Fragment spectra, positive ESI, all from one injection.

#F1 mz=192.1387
big peaks (over 25%):
119.0494 [C8H7O+] 192.1387 [C12H18NO+ precursor]
mid-size peaks (5 to 25%):
100.0758 [C5H10NO+] 120.0528 128.0197
Annotation: Ion formula C12H18NO+; adduct and structure open. Class: Benzene and substituted derivatives. (p = 1.00). Observed at 238 s.

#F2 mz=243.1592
big peaks (over 25%):
83.0857 [C6H11+] 97.1013 [C7H13+] 107.0857 [C8H11+] 125.0964 [C8H13O+] 203.1283 [C10H19O4+] 243.1594 [C13H23O4+ precursor]
mid-size peaks (5 to 25%):
55.0548 [C4H7+] 67.0546 [C5H7+] 69.0339 [C4H5O+] 69.0702 [C5H9+] 79.0546 [C6H7+] 81.0701 [C6H9+] 93.0701 [C7H9+] 126.0998 135.0808 153.0912 [C9H13O2+] 161.1326 [C12H17+] 226.1801
Annotation: Ion formula C13H23O4+; adduct and structure open. (p = 1.00). Observed at 240 s.

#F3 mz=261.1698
big peaks (over 25%):
97.1013 [C7H13+] 107.0856 [C8H11+] 125.0964 [C8H13O+] 203.1284 [C10H19O4+] 243.1592 [C13H23O4+]
mid-size peaks (5 to 25%):
55.0547 [C4H7+] 67.0546 [C5H7+] 81.0701 [C6H9+] 83.0857 [C6H11+] 93.0699 [C7H9+] 126.0997 135.0808 [C9H11O+] 153.0912 157.1225 [C9H17O2+] 171.1019 [C9H15O3+] 185.1176 [C10H17O3+] 204.1315 229.1436 [C12H21O4+]
Annotation: Ion C13H25O5+, likely [M+H]+ of C13H24O5; structure open. Class: Fatty Acyls. (p = 1.00). Observed at 240 s.
Candidates for C13H24O5 [M+H]+, with the chance of each: 9-O-(3-hydroxypropyl) 1-O-methyl nonanedioate, COC(=O)CCCCCCCC(=O)OCCCO (in silico) (0.15) | 9-(4-hydroxybutoxy)-9-oxononanoic acid, O=C(O)CCCCCCCC(=O)OCCCCO (0.04) | something else (0.81)

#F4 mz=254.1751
big peaks (over 25%):
159.1169 [C12H15+] 167.0857 177.0913 [C11H13O2+] 219.1381 [C14H19O2+]
mid-size peaks (5 to 25%):
160.1202 220.1415
small peaks (up to 5%):
178.0946
Annotation: Ion C14H24NO3+, likely [M+NH4]+ of C14H20O3; structure open. Class: Prenol lipids. (p = 0.99). Observed at 240 s.

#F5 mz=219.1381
big peaks (over 25%):
90.9767 99.0442 [C5H7O2+] 159.1170 [C12H15+] 177.0914 [C11H13O2+]
mid-size peaks (5 to 25%):
71.0495 [C4H7O+] 82.9450 117.0701 [C9H9+] 121.0652 [C8H9O+] 131.0859 [C10H11+] 149.0963 [C10H13O+] 160.1204 178.0948 219.1383 [C14H19O2+ precursor]
small peaks (up to 5%):
105.0700 [C8H9+] 145.0650 [C10H9O+] 147.0808 [C10H11O+] 175.1120 [C12H15O+]
Annotation: Ion C14H19O2+, likely [M+H]+ of C14H18O2; structure open. (p = 0.92). Observed at 241 s.
Candidates for C14H18O2 [M+H]+, with the chance of each: 1-(4-propan-2-ylphenyl)pentane-1,4-dione, CC(=O)CCC(=O)c1ccc(C(C)C)cc1 (0.18) | something else (0.82)

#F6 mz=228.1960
big peaks (over 25%):
67.0546 [C5H7+] 81.0701 [C6H9+] 83.0857 [C6H11+] 95.0856 [C7H11+] 97.1013 [C7H13+] 109.1014 [C8H13+] 175.1485 [C13H19+] 193.1593 [C13H21O+]
mid-size peaks (5 to 25%):
55.0548 [C4H7+] 69.0702 [C5H9+] 93.0700 [C7H9+] 111.0806 [C7H11O+] 119.0858 [C9H11+] 133.1016 [C10H13+] 137.0966 147.1172 [C11H15+] 212.0658 228.1959 [C13H26NO2+ precursor]
Annotation: Ion formula C13H26NO2+; adduct and structure open. Class: Fatty Acyls. (p = 1.00). Observed at 242 s.

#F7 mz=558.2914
big peaks (over 25%):
165.0913 [C10H13O2+] 203.1073 [C13H15O2+] 329.2112 [C21H29O3+] 347.2219 [C21H31O4+]
mid-size peaks (5 to 25%):
59.0496 [C3H7O+] 81.0701 [C6H9+] 87.0441 [C4H7O2+] 89.0598 [C4H9O2+] 101.0598 [C5H9O2+] 117.0548 [C5H9O3+] 177.0911 [C11H13O2+] 177.1279 [C12H17O+] 199.1127 [C14H15O+] 205.1227 [C13H17O2+] 217.1220 [C14H17O2+] 311.2007 330.2148 348.2255
Annotation: Ion C27H44NO11+, likely [M+NH4]+ of C27H40O11; structure open. (p = 0.94). Observed at 242 s.

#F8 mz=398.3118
big peaks (over 25%):
59.0496 [C3H7O+] 89.0598 [C4H9O2+] 103.0755 [C5H11O2+] 159.1380 [C9H19O2+]
mid-size peaks (5 to 25%):
55.0548 [C4H7+] 57.0704 [C4H9+] 83.0857 [C6H11+] 87.0805 [C5H11O+] 101.0597 [C5H9O2+] 101.0962 [C6H13O+] 115.1121 [C7H15O+] 131.1071 [C7H15O2+] 133.0862 [C6H13O3+] 145.1226 [C8H17O2+] 147.1019 [C7H15O3+] 160.1414 203.1645 [C11H23O3+] 381.2844 [C19H41O7+]
Annotation: Ion C19H44NO7+, likely [M+NH4]+ of C19H40O7; structure open. Class: Organooxygen compounds. (p = 0.98). Observed at 243 s.
Candidates for C19H40O7 [M+NH4]+, with the chance of each: CCCCOCCOCCOCCOCCOCCOCCOCCC (0.11) | something else (0.89)

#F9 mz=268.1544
big peaks (over 25%):
173.0964 [C12H13O+] 205.1227 [C13H17O2+] 233.1173 [C14H17O3+]
mid-size peaks (5 to 25%):
145.1015 [C11H13+] 177.0913 [C11H13O2+] 191.1070 [C12H15O2+] 234.1207
small peaks (up to 5%):
174.0996 251.1279 [C14H19O4+]
Annotation: Ion formula C14H22NO4+; adduct and structure open. (p = 1.00). Observed at 244 s.

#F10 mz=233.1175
big peaks (over 25%):
145.1015 [C11H13+] 149.0600 173.0964 [C12H13O+] 177.0914 [C11H13O2+] 205.1227 [C13H17O2+] 233.1181 [C14H17O3+ precursor]
mid-size peaks (5 to 25%):
62.9821 155.0857 [C12H11+] 164.9205 174.0997 206.1261
small peaks (up to 5%):
97.0649 121.0652 [C8H9O+]
Annotation: Level 3: related to the [M+H-H2O]+ ion of Ibuprofen carboxy acid, CC(Cc1ccc(C(C)C(=O)O)cc1)C(=O)O, with +CH2 (+14.0157 Da). (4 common, 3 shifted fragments) Ion formula C14H17O3+. The scaffold is a hypothesis. Possibly an in-source product of F9. Observed at 244 s.

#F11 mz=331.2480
big peaks (over 25%):
69.0703 [C5H9+] 97.1013 [C7H13+] 125.0965 [C8H13O+] 189.1126 [C9H17O4+] 229.1437 [C12H21O4+] 257.1749 [C14H25O4+] 315.2169 [C17H31O5+]
mid-size peaks (5 to 25%):
55.0547 [C4H7+] 67.0546 [C5H7+] 81.0701 [C6H9+] 83.0857 [C6H11+] 107.0857 [C8H11+] 121.1014 [C9H13+] 135.0809 [C9H11O+] 171.1018 [C9H15O3+] 193.1231 211.1334 295.2271 [C18H31O3+]
Annotation: Ion C18H35O5+, likely [M+H]+ of C18H34O5; structure open. (p = 0.94). Observed at 245 s.

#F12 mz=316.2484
big peaks (over 25%):
85.0285 [C4H5O2+] 316.2483 [C17H34NO4+ precursor]
mid-size peaks (5 to 25%):
60.0812 [C3H10N+] 257.1747 [C14H25O4+]
small peaks (up to 5%):
86.0319
Annotation: CAR 10:0, C17H33NO4, [M+H]+ (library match). The spectrum gives chain length, not branching or attachment site. Belongs to acylcarnitine. Observed at 246 s.

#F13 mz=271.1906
big peaks (over 25%):
69.0703 [C5H9+] 121.1015 [C9H13+] 139.1122 [C9H15O+] 203.1283 [C10H19O4+] 271.1906 [C15H27O4+ precursor]
mid-size peaks (5 to 25%):
67.0546 [C5H7+] 81.0701 [C6H9+] 93.0700 [C7H9+] 95.0856 [C7H11+] 97.0649 [C6H9O+] 97.1013 [C7H13+] 135.0034 175.1485 [C13H19+] 185.1176 [C10H17O3+] 193.1594 [C13H21O+] 228.1960 235.1693 253.1799
Annotation: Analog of 10-Methoxy-10-oxodecanoic acid (COC(=O)CCCCCCCCC(=O)O); mass difference +54.0470, +C4H6. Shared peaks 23, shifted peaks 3. Formula C15H26O4, [M+H]+. The scaffold is a hypothesis. Observed at 249 s.

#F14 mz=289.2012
big peaks (over 25%):
69.0702 [C5H9+] 90.9767 121.1014 [C9H13+] 139.1121 [C9H15O+] 203.1284 [C10H19O4+] 271.1904 [C15H27O4+]
mid-size peaks (5 to 25%):
81.0701 [C6H9+] 93.0700 [C7H9+] 95.0856 [C7H11+] 97.1013 [C7H13+] 111.1169 [C8H15+] 149.0963 [C10H13O+] 185.1179 [C10H17O3+] 204.1315 235.1695 [C15H23O2+] 250.1780 253.1801 [C15H25O3+] 272.1936
Annotation: Ion C15H29O5+, likely [M+H]+ of C15H28O5; structure open. (p = 0.99). Observed at 250 s.
Candidates for C15H28O5 [M+H]+, with the chance of each: neopentyl glycol sebacate, CC(C)(CO)COC(=O)CCCCCCCCC(=O)O (0.49) | something else (0.51)

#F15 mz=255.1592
big peaks (over 25%):
167.0857 [C13H11+] 195.1385 [C12H19O2+]
mid-size peaks (5 to 25%):
57.0704 [C4H9+] 95.0856 [C7H11+] 109.1014 [C8H13+] 125.0964 [C8H13O+] 137.0966 [C9H13O+] 139.0758 [C8H11O2+] 149.1327 [C11H17+] 151.1483 [C11H19+] 167.1433 [C11H19O+] 196.1419 255.1593 [C14H23O4+ precursor]
Annotation: Ion formula C14H23O4+; adduct and structure open. (p = 0.97). Observed at 252 s.

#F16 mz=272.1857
big peaks (over 25%):
195.1386 [C12H19O2+] 255.1592 [C14H23O4+]
mid-size peaks (5 to 25%):
109.1014 [C8H13+] 139.0758 [C8H11O2+] 149.1328 [C11H17+] 151.1484 [C11H19+] 196.1419 256.1626
small peaks (up to 5%):
57.0703 [C4H9+] 167.1432 [C11H19O+]
Annotation: Ion formula C14H26NO4+; adduct and structure open. (p = 1.00). Observed at 253 s.

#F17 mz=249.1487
big peaks (over 25%):
161.0962 [C11H13O+]
mid-size peaks (5 to 25%):
133.0652 [C9H9O+] 135.0808 [C9H11O+] 162.0995
small peaks (up to 5%):
107.0494 [C7H7O+]
Annotation: Ion formula C15H21O3+; adduct and structure open. (p = 1.00). Observed at 254 s.

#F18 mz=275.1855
big peaks (over 25%):
83.0857 [C6H11+] 111.0805 [C7H11O+] 189.1127 [C9H17O4+] 257.1748 [C14H25O4+]
mid-size peaks (5 to 25%):
55.0548 [C4H7+] 69.0703 [C5H9+] 80.9480 81.0700 [C6H9+] 91.8885 109.0650 [C7H9O+] 125.0965 [C8H13O+] 139.0758 [C8H11O2+] 157.0861 [C8H13O3+] 171.1017 [C9H15O3+] 171.1384 [C10H19O2+] 175.0968 [C8H15O4+] 190.1162 258.1784
Annotation: Ion C14H27O5+, likely [M+H]+ of C14H26O5; structure open. (p = 0.97). Observed at 255 s.
Candidates for C14H26O5 [M+H]+, with the chance of each: neopentyl glycol azelate, CC(C)(CO)COC(=O)CCCCCCCC(=O)O (0.08) | COC(=O)CCCCCCC(=O)OCC(C)(C)CO (in silico) (0.05) | something else (0.87)

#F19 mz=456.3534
big peaks (over 25%):
57.0704 [C4H9+] 59.0496 [C3H7O+] 89.0598 [C4H9O2+] 101.0962 [C6H13O+] 103.0755 [C5H11O2+] 145.1227 [C8H17O2+] 159.1380 [C9H19O2+]
mid-size peaks (5 to 25%):
55.0547 [C4H7+] 69.0702 [C5H9+] 83.0857 [C6H11+] 87.0805 [C5H11O+] 101.0599 [C5H9O2+] 115.1121 [C7H15O+] 131.1071 [C7H15O2+] 133.0863 [C6H13O3+] 147.1018 [C7H15O3+] 189.1489 [C10H21O3+] 203.1645 [C11H23O3+]
Annotation: Ion C22H50NO8+, likely [M+NH4]+ of C22H46O8; structure open. Class: Organooxygen compounds. (p = 0.97). Observed at 258 s.

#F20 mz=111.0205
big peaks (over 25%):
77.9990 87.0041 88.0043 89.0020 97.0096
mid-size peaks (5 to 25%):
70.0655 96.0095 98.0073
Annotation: No confident match or formula. Observed at 259 s.

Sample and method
Species: Homo sapiens
MS platform: Q Exactive
Study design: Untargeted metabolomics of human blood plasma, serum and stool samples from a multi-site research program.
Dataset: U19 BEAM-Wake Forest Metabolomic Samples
Keywords: Serum, Plasma, Fecal
